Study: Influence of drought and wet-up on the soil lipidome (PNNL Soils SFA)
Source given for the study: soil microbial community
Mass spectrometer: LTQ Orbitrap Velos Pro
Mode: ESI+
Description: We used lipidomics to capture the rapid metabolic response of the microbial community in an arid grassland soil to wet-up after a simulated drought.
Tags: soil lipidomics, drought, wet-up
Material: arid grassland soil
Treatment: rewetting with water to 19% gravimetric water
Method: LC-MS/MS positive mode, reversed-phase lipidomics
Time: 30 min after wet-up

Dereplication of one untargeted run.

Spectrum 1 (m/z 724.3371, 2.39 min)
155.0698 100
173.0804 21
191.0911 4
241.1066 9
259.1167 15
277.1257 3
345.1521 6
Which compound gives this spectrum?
Likely formula C32H50O17 ([M+NH4]+, ion C32H54NO17+). Estimated probability 0.98.
Ranked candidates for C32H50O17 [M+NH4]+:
  CC(O)CC(=O)OC(C)CC(=O)OC(C)CC(=O)OC(C)CC(=O)OC(C)CC(=O)OC(C)CC(=O)OC(C)CC(=O)OC(C)CC(=O)O (in silico) 24%
  none of these 76%
Fragment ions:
  345.1521 = C16H25O8+
  259.1167 = C12H19O6+
  241.1066 = C12H17O5+
  173.0804 = C8H13O4+
  155.0698 = C8H11O3+

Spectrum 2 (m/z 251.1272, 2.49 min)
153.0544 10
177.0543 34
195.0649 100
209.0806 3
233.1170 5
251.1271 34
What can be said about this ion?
Likely formula C14H18O4 ([M+H]+, ion C14H19O4+). Estimated probability 0.99.
Ranked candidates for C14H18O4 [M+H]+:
  COc1cc(O)c(C(C)=O)c2c1CCC(C)(C)O2 7%
  Preremirol, COc1cc(O)c(CC=C(C)C)c(O)c1C(C)=O 3%
  none of these 90%
Fragment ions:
  251.1271 = C14H19O4+ (precursor)
  233.1170 = C14H17O3+ (loss of H2O)
  195.0649 = C10H11O4+ (loss of C4H8)
  177.0543 = C10H9O3+ (loss of C4H10O)
  153.0544 = C8H9O3+ (loss of C6H10O)

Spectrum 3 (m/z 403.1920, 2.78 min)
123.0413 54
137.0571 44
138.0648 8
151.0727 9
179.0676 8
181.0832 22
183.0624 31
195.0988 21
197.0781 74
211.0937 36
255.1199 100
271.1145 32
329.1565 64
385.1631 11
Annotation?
Not annotated.

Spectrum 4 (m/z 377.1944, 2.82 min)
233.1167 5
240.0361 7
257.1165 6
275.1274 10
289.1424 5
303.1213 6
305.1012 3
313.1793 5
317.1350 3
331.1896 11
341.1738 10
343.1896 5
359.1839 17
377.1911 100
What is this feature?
Unassigned.

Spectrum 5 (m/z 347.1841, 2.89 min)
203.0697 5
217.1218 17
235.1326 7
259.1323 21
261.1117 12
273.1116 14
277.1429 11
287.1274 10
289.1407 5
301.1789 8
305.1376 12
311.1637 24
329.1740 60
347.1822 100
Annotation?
Ion formula C20H27O5+; adduct and structure open. Estimated probability 0.98.
Fragment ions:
  347.1822 = C20H27O5+ (precursor)
  329.1740 = C20H25O4+ (loss of H2O)
  311.1637 = C20H23O3+ (loss of 2 H2O)
  305.1376 = C17H21O5+ (loss of C3H6)
  301.1789 = C19H25O3+ (loss of CH2O2)
  287.1274 = C17H19O4+ (loss of C3H8O)
  277.1429 = C16H21O4+ (loss of C4H6O)
  273.1116 = C16H17O4+ (loss of C4H10O)
  261.1117 = C15H17O4+ (loss of C5H10O)
  259.1323 = C16H19O3+ (loss of C4H8O2)
  235.1326 = C14H19O3+
  217.1218 = C14H17O2+
  203.0697 = C12H11O3+

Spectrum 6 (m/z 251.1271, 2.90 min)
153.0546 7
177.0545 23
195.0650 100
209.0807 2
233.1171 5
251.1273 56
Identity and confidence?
Ion formula C14H19O4+; adduct and structure open. Estimated probability 1.00.
Fragment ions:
  251.1273 = C14H19O4+ (precursor)
  233.1171 = C14H17O3+ (loss of H2O)
  195.0650 = C10H11O4+ (loss of C4H8)
  177.0545 = C10H9O3+ (loss of C4H10O)
  153.0546 = C8H9O3+ (loss of C6H10O)

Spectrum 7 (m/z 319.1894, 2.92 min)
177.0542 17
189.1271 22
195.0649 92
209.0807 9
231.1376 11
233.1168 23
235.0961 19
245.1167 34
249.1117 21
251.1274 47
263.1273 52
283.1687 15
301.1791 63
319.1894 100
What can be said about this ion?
Ion formula C19H27O4+; adduct and structure open. Estimated probability 1.00.
Fragment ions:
  319.1894 = C19H27O4+ (precursor)
  301.1791 = C19H25O3+ (loss of H2O)
  283.1687 = C19H23O2+ (loss of 2 H2O)
  263.1273 = C15H19O4+ (loss of C4H8)
  251.1274 = C14H19O4+ (loss of C5H8)
  249.1117 = C14H17O4+ (loss of C5H10)
  245.1167 = C15H17O3+ (loss of C4H10O)
  235.0961 = C13H15O4+ (loss of C6H12)
  233.1168 = C14H17O3+ (loss of C5H10O)
  231.1376 = C15H19O2+ (loss of C4H8O2)
  209.0807 = C11H13O4+
  195.0649 = C10H11O4+
  189.1271 = C13H17O+
  177.0542 = C10H9O3+

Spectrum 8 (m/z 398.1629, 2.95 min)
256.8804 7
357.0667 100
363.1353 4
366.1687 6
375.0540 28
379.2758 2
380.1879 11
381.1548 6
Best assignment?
No annotation.

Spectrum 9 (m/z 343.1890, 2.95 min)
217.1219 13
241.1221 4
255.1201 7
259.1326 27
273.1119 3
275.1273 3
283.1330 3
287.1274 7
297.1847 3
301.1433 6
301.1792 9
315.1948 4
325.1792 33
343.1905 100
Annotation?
Ion formula C21H27O4+; adduct and structure open. Estimated probability 0.99.
Fragment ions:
  343.1905 = C21H27O4+ (precursor)
  325.1792 = C21H25O3+ (loss of H2O)
  315.1948 = C20H27O3+ (loss of CO)
  301.1792 = C19H25O3+ (loss of C2H2O)
  301.1433 = C18H21O4+ (loss of C3H6)
  297.1847 = C20H25O2+ (loss of CH2O2)
  287.1274 = C17H19O4+ (loss of C4H8)
  283.1330 = C18H19O3+ (loss of C3H8O)
  275.1273 = C16H19O4+ (loss of C5H8)
  273.1119 = C16H17O4+ (loss of C5H10)
  259.1326 = C16H19O3+ (loss of C5H8O)
  241.1221 = C16H17O2+
  217.1219 = C14H17O2+

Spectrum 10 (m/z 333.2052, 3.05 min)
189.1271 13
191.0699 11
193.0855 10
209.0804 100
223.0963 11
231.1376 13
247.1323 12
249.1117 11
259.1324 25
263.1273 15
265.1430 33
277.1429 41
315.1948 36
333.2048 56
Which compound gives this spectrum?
Ion formula C20H29O4+; adduct and structure open. Estimated probability 1.00.
Fragment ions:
  333.2048 = C20H29O4+ (precursor)
  315.1948 = C20H27O3+ (loss of H2O)
  277.1429 = C16H21O4+ (loss of C4H8)
  265.1430 = C15H21O4+ (loss of C5H8)
  263.1273 = C15H19O4+ (loss of C5H10)
  259.1324 = C16H19O3+ (loss of C4H10O)
  249.1117 = C14H17O4+ (loss of C6H12)
  247.1323 = C15H19O3+ (loss of C5H10O)
  231.1376 = C15H19O2+
  223.0963 = C12H15O4+
  209.0804 = C11H13O4+
  193.0855 = C11H13O3+
  191.0699 = C11H11O3+
  189.1271 = C13H17O+

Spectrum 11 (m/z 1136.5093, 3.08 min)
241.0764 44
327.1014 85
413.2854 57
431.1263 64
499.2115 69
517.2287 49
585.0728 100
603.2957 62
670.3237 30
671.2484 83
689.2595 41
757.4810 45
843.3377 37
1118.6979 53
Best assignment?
No confident match or formula.

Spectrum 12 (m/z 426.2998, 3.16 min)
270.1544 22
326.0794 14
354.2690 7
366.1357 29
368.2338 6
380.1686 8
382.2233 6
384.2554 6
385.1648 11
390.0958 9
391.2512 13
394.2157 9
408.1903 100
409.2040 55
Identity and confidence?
No annotation.

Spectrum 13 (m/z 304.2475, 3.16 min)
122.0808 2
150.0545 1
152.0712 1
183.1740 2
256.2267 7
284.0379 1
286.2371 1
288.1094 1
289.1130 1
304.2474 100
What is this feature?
C16H34NO4+ fits the precursor and fragments; [M+H]+ of C16H33NO4. Structure not assigned.
Fragment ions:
  304.2474 = C16H34NO4+ (precursor)
  286.2371 = C16H32NO3+ (loss of H2O)
  256.2267 = C15H30NO2+ (loss of CH4O2)
  183.1740 = C12H23O+
  122.0808 = C4H12NO3+

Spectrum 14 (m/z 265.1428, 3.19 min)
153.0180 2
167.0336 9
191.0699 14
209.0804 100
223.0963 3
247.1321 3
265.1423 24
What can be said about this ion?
Ion formula C15H21O4+; adduct and structure open. Estimated probability 1.00.
Fragment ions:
  265.1423 = C15H21O4+ (precursor)
  209.0804 = C11H13O4+ (loss of C4H8)
  191.0699 = C11H11O3+ (loss of C4H10O)
  167.0336 = C8H7O4+ (loss of C7H14)

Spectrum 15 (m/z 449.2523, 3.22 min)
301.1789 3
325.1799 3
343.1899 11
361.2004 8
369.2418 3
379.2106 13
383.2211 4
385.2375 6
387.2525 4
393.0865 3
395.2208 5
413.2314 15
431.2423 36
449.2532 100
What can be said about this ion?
Likely formula C25H36O7 ([M+H]+, ion C25H37O7+). Estimated probability 0.92.
Fragment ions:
  449.2532 = C25H37O7+ (precursor)
  431.2423 = C25H35O6+ (loss of H2O)
  413.2314 = C25H33O5+ (loss of 2 H2O)
  395.2208 = C25H31O4+ (loss of 3 H2O)
  387.2525 = C24H35O4+ (loss of CH2O3)
  385.2375 = C24H33O4+ (loss of CH2O2 + H2O)
  383.2211 = C24H31O4+ (loss of CH6O3)
  379.2106 = C21H31O6+ (loss of C4H6O)
  369.2418 = C24H33O3+ (loss of CH4O4)
  361.2004 = C21H29O5+ (loss of C4H8O2)
  343.1899 = C21H27O4+
  301.1789 = C19H25O3+

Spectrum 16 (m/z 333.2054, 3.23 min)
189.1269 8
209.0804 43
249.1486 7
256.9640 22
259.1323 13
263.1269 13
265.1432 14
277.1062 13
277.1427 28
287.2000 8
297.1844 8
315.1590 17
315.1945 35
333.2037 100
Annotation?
Ion formula C20H29O4+; adduct and structure open. Estimated probability 1.00.
Fragment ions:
  333.2037 = C20H29O4+ (precursor)
  315.1945 = C20H27O3+ (loss of H2O)
  297.1844 = C20H25O2+ (loss of 2 H2O)
  287.2000 = C19H27O2+ (loss of CH2O2)
  277.1427 = C16H21O4+ (loss of C4H8)
  265.1432 = C15H21O4+ (loss of C5H8)
  263.1269 = C15H19O4+ (loss of C5H10)
  259.1323 = C16H19O3+ (loss of C4H10O)
  249.1486 = C15H21O3+ (loss of C5H8O)
  209.0804 = C11H13O4+
  189.1269 = C13H17O+

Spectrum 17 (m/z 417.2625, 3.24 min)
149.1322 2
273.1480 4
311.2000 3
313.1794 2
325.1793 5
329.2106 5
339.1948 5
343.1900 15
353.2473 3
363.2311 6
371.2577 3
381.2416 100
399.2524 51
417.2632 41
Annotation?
Ion formula C25H37O5+; adduct and structure open. Estimated probability 0.98.
Fragment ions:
  417.2632 = C25H37O5+ (precursor)
  399.2524 = C25H35O4+ (loss of H2O)
  381.2416 = C25H33O3+ (loss of 2 H2O)
  363.2311 = C25H31O2+ (loss of 3 H2O)
  343.1900 = C21H27O4+ (loss of C4H10O)
  339.1948 = C22H27O3+ (loss of C3H10O2)
  329.2106 = C21H29O3+ (loss of C4H8O2)

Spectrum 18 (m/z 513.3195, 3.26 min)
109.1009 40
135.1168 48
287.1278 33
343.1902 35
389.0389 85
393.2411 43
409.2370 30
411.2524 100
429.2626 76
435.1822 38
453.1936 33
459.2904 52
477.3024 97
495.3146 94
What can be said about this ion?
Likely formula C31H44O6 ([M+H]+, ion C31H45O6+). Estimated probability 0.92.
Fragment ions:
  429.2626 = C26H37O5+ (loss of C5H8O)
  411.2524 = C26H35O4+
  409.2370 = C26H33O4+
  393.2411 = C26H33O3+
  343.1902 = C21H27O4+
  287.1278 = C17H19O4+
  135.1168 = C10H15+
  109.1009 = C8H13+

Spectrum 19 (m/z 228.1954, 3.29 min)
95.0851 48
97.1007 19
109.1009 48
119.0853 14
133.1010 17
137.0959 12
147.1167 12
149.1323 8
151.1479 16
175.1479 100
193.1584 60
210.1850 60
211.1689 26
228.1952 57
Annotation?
Ion formula C13H26NO2+; adduct and structure open. Likely class: Fatty Acyls. Estimated probability 1.00.
Fragment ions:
  228.1952 = C13H26NO2+ (precursor)
  211.1689 = C13H23O2+ (loss of NH3)
  210.1850 = C13H24NO+ (loss of H2O)
  193.1584 = C13H21O+ (loss of H2O + NH3)
  175.1479 = C13H19+ (loss of 2 H2O + NH3)
  151.1479 = C11H19+ (loss of C2H7NO2)
  149.1323 = C11H17+ (loss of C2H9NO2)
  147.1167 = C11H15+ (loss of C2H11NO2)
  133.1010 = C10H13+ (loss of C3H13NO2)
  119.0853 = C9H11+
  109.1009 = C8H13+
  97.1007 = C7H13+
  95.0851 = C7H11+

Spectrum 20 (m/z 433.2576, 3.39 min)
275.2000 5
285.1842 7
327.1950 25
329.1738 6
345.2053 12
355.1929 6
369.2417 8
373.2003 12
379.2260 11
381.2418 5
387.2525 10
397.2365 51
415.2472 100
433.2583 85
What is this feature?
Ion formula C25H37O6+; adduct and structure open. Estimated probability 0.99.
Fragment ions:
  433.2583 = C25H37O6+ (precursor)
  415.2472 = C25H35O5+ (loss of H2O)
  397.2365 = C25H33O4+ (loss of 2 H2O)
  387.2525 = C24H35O4+ (loss of CH2O2)
  379.2260 = C25H31O3+ (loss of 3 H2O)
  373.2003 = C22H29O5+ (loss of C3H8O)
  369.2417 = C24H33O3+ (loss of CH2O2 + H2O)
  345.2053 = C21H29O4+ (loss of C4H8O2)
  329.1738 = C20H25O4+
  327.1950 = C21H27O3+
  285.1842 = C19H25O2+
  275.2000 = C18H27O2+

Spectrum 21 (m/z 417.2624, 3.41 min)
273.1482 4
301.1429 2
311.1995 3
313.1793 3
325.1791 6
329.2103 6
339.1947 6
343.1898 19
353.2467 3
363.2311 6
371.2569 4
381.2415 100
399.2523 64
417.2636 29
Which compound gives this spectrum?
Likely formula C25H36O5 ([M+H]+, ion C25H37O5+). Estimated probability 0.95.
Ranked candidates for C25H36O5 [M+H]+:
  CC(C)=CCC12CC3C(CC(C(C)(C)O)C3(C)C)(C(=O)C(C(=O)C(C)C)C1=O)C2=O 31%
  Bipolarin D, CC(C)=CC1CC(C)C2(CCC3(C)CC4C(C(=O)CC4(C)O)C(C(=O)O)=CCC32)O1 3%
  none of these 66%
Fragment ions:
  417.2636 = C25H37O5+ (precursor)
  399.2523 = C25H35O4+ (loss of H2O)
  381.2415 = C25H33O3+ (loss of 2 H2O)
  363.2311 = C25H31O2+ (loss of 3 H2O)
  343.1898 = C21H27O4+ (loss of C4H10O)
  339.1947 = C22H27O3+ (loss of C3H10O2)
  329.2103 = C21H29O3+ (loss of C4H8O2)
  273.1482 = C17H21O3+

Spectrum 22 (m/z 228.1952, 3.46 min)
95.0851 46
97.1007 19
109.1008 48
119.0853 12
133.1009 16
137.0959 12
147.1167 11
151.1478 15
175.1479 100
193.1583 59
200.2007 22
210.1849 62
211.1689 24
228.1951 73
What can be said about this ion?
Ion formula C13H26NO2+; adduct and structure open. Likely class: Fatty Acyls. Estimated probability 1.00.
Fragment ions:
  228.1951 = C13H26NO2+ (precursor)
  211.1689 = C13H23O2+ (loss of NH3)
  210.1849 = C13H24NO+ (loss of H2O)
  200.2007 = C12H26NO+ (loss of CO)
  193.1583 = C13H21O+ (loss of H2O + NH3)
  175.1479 = C13H19+ (loss of 2 H2O + NH3)
  151.1478 = C11H19+ (loss of C2H7NO2)
  147.1167 = C11H15+ (loss of C2H11NO2)
  133.1009 = C10H13+ (loss of C3H13NO2)
  119.0853 = C9H11+
  109.1008 = C8H13+
  97.1007 = C7H13+
  95.0851 = C7H11+

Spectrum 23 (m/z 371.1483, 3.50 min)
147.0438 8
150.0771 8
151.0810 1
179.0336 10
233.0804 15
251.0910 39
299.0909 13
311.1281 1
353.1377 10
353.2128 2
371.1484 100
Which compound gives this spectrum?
Ion formula C21H23O6+; adduct and structure open. Estimated probability 1.00.
Fragment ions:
  371.1484 = C21H23O6+ (precursor)
  353.1377 = C21H21O5+ (loss of H2O)
  299.0909 = C17H15O5+ (loss of C4H8O)
  251.0910 = C13H15O5+
  233.0804 = C13H13O4+
  179.0336 = C9H7O4+
  147.0438 = C9H7O2+

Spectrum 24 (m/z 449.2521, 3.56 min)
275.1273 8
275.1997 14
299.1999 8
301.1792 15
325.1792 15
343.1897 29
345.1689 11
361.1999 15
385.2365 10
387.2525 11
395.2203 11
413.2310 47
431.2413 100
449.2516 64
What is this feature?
Likely formula C25H36O7 ([M+H]+, ion C25H37O7+). Estimated probability 0.95.
Fragment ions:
  449.2516 = C25H37O7+ (precursor)
  431.2413 = C25H35O6+ (loss of H2O)
  413.2310 = C25H33O5+ (loss of 2 H2O)
  395.2203 = C25H31O4+ (loss of 3 H2O)
  387.2525 = C24H35O4+ (loss of CH2O3)
  385.2365 = C24H33O4+ (loss of CH2O2 + H2O)
  361.1999 = C21H29O5+ (loss of C4H8O2)
  345.1689 = C20H25O5+
  343.1897 = C21H27O4+
  301.1792 = C19H25O3+
  299.1999 = C20H27O2+
  275.1997 = C18H27O2+
  275.1273 = C16H19O4+

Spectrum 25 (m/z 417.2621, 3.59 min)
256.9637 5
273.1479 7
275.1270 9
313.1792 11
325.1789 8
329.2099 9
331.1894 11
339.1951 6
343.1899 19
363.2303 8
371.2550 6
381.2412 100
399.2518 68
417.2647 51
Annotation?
Ion formula C25H37O5+; adduct and structure open. Estimated probability 0.98.
Fragment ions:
  417.2647 = C25H37O5+ (precursor)
  399.2518 = C25H35O4+ (loss of H2O)
  381.2412 = C25H33O3+ (loss of 2 H2O)
  371.2550 = C24H35O3+ (loss of CH2O2)
  363.2303 = C25H31O2+ (loss of 3 H2O)
  343.1899 = C21H27O4+ (loss of C4H10O)
  339.1951 = C22H27O3+ (loss of C3H10O2)
  331.1894 = C20H27O4+ (loss of C5H10O)
  329.2099 = C21H29O3+ (loss of C4H8O2)
  313.1792 = C20H25O3+
  275.1270 = C16H19O4+
  273.1479 = C17H21O3+

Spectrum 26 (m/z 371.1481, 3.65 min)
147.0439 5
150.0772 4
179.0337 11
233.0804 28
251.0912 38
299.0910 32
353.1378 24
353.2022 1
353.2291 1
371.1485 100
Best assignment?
Ion formula C21H23O6+; adduct and structure open. Estimated probability 1.00.
Fragment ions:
  371.1485 = C21H23O6+ (precursor)
  353.1378 = C21H21O5+ (loss of H2O)
  299.0910 = C17H15O5+ (loss of C4H8O)
  251.0912 = C13H15O5+
  233.0804 = C13H13O4+
  179.0337 = C9H7O4+
  147.0439 = C9H7O2+

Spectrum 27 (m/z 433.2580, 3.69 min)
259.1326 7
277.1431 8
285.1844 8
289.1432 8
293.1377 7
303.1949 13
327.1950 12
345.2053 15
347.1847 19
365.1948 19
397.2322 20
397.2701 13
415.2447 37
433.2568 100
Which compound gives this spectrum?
Likely formula C25H36O6 ([M+H]+, ion C25H37O6+). Estimated probability 0.90.
Ranked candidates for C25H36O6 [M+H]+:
  Colupdox a, CC(C)=CCC12CC(C(C)(C)O)OC1=C(CC1OC1(C)C)C(O)=C(C(=O)C(C)C)C2=O 10%
  none of these 90%
Fragment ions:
  433.2568 = C25H37O6+ (precursor)
  415.2447 = C25H35O5+ (loss of H2O)
  365.1948 = C20H29O6+ (loss of C5H8)
  347.1847 = C20H27O5+ (loss of C5H10O)
  345.2053 = C21H29O4+ (loss of C4H8O2)
  327.1950 = C21H27O3+
  303.1949 = C19H27O3+
  293.1377 = C16H21O5+
  289.1432 = C17H21O4+
  285.1844 = C19H25O2+
  277.1431 = C16H21O4+
  259.1326 = C16H19O3+

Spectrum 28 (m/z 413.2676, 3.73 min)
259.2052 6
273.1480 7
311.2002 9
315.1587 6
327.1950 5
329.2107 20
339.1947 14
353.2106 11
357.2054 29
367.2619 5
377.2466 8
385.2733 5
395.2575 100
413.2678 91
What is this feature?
Ion formula C26H37O4+; adduct and structure open. Estimated probability 0.99.
Fragment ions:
  413.2678 = C26H37O4+ (precursor)
  395.2575 = C26H35O3+ (loss of H2O)
  385.2733 = C25H37O3+ (loss of CO)
  377.2466 = C26H33O2+ (loss of 2 H2O)
  367.2619 = C25H35O2+ (loss of CH2O2)
  357.2054 = C22H29O4+ (loss of C4H8)
  353.2106 = C23H29O3+ (loss of C3H8O)
  339.1947 = C22H27O3+ (loss of C4H10O)
  329.2107 = C21H29O3+ (loss of C5H8O)
  327.1950 = C21H27O3+ (loss of C5H10O)
  315.1587 = C19H23O4+ (loss of C7H14)
  311.2002 = C21H27O2+
  273.1480 = C17H21O3+
  259.2052 = C18H27O+

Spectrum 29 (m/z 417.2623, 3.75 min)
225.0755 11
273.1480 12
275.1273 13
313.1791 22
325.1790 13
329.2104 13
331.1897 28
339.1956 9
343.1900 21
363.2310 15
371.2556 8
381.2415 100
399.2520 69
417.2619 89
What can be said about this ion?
Ion formula C25H37O5+; adduct and structure open. Estimated probability 0.98.
Fragment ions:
  417.2619 = C25H37O5+ (precursor)
  399.2520 = C25H35O4+ (loss of H2O)
  381.2415 = C25H33O3+ (loss of 2 H2O)
  371.2556 = C24H35O3+ (loss of CH2O2)
  363.2310 = C25H31O2+ (loss of 3 H2O)
  343.1900 = C21H27O4+ (loss of C4H10O)
  339.1956 = C22H27O3+ (loss of C3H10O2)
  331.1897 = C20H27O4+ (loss of C5H10O)
  329.2104 = C21H29O3+ (loss of C4H8O2)
  313.1791 = C20H25O3+
  275.1273 = C16H19O4+
  273.1480 = C17H21O3+
  225.0755 = C11H13O5+

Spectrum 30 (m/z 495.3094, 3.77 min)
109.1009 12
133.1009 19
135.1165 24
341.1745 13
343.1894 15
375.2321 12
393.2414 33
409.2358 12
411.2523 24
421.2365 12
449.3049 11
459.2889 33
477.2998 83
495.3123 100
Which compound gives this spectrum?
Not annotated.

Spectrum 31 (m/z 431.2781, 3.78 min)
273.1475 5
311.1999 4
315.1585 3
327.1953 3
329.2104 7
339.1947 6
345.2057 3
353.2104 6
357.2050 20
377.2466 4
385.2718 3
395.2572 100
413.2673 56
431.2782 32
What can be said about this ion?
Ion formula C26H39O5+; adduct and structure open. Estimated probability 1.00.
Fragment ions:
  431.2782 = C26H39O5+ (precursor)
  413.2673 = C26H37O4+ (loss of H2O)
  395.2572 = C26H35O3+ (loss of 2 H2O)
  357.2050 = C22H29O4+ (loss of C4H10O)
  353.2104 = C23H29O3+ (loss of C3H10O2)
  329.2104 = C21H29O3+
  273.1475 = C17H21O3+

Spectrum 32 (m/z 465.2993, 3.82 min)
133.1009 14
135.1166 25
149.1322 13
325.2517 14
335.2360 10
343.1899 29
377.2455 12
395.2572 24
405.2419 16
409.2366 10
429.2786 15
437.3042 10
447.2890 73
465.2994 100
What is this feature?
Ion formula C30H41O4+; adduct and structure open. Estimated probability 0.92.
Fragment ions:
  465.2994 = C30H41O4+ (precursor)
  447.2890 = C30H39O3+ (loss of H2O)
  437.3042 = C29H41O3+ (loss of CO)
  429.2786 = C30H37O2+ (loss of 2 H2O)
  409.2366 = C26H33O4+ (loss of C4H8)
  405.2419 = C27H33O3+ (loss of C3H8O)
  395.2572 = C26H35O3+ (loss of C4H6O)
  377.2455 = C26H33O2+ (loss of C4H8O2)
  343.1899 = C21H27O4+
  335.2360 = C24H31O+
  325.2517 = C23H33O+
  149.1322 = C11H17+
  135.1166 = C10H15+
  133.1009 = C10H13+

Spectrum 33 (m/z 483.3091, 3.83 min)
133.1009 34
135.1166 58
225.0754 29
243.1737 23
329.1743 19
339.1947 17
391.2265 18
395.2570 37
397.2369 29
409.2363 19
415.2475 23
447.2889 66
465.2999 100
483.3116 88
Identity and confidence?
Ion formula C30H43O5+; adduct and structure open. Estimated probability 1.00.
Fragment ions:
  483.3116 = C30H43O5+ (precursor)
  465.2999 = C30H41O4+ (loss of H2O)
  447.2889 = C30H39O3+ (loss of 2 H2O)
  415.2475 = C25H35O5+ (loss of C5H8)
  409.2363 = C26H33O4+ (loss of C4H10O)
  397.2369 = C25H33O4+ (loss of C5H10O)
  395.2570 = C26H35O3+ (loss of C4H8O2)
  339.1947 = C22H27O3+
  329.1743 = C20H25O4+
  243.1737 = C17H23O+
  225.0754 = C11H13O5+
  135.1166 = C10H15+
  133.1009 = C10H13+
